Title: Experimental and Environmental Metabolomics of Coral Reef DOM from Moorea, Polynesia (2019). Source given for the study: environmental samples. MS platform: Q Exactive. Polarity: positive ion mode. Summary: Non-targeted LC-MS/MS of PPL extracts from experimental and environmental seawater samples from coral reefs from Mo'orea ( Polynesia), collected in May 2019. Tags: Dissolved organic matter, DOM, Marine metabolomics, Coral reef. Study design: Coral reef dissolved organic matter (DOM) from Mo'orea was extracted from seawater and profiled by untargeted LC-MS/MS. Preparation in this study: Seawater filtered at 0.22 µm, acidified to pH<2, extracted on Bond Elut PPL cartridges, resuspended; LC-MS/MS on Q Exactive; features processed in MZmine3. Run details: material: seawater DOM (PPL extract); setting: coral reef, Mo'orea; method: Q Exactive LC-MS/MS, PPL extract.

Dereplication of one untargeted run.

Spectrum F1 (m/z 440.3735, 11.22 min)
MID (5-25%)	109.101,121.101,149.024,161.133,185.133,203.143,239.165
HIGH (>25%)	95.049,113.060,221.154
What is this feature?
Ion formula C26H50NO4+; adduct and structure open.

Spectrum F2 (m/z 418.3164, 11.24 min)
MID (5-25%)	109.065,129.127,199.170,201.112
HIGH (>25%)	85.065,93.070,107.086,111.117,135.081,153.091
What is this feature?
C22H44NO6+; most likely C22H40O6 as [M+NH4]+. No structure assigned.

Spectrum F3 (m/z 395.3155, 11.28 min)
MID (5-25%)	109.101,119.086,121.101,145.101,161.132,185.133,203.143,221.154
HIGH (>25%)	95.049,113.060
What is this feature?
Ion formula C24H43O4+; adduct and structure open.

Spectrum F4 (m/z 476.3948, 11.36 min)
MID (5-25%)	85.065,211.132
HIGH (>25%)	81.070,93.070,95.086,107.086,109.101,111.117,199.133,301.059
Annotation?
Ion formula C26H54NO6+; adduct and structure open. Another ion of the same compound would help confirm this.

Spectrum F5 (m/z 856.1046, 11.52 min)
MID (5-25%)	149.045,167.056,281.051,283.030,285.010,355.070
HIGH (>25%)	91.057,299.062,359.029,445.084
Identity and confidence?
Not annotated.

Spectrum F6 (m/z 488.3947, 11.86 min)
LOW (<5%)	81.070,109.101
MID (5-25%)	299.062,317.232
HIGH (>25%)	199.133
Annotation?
C27H54NO6+; most likely C27H50O6 as [M+NH4]+. No structure assigned.
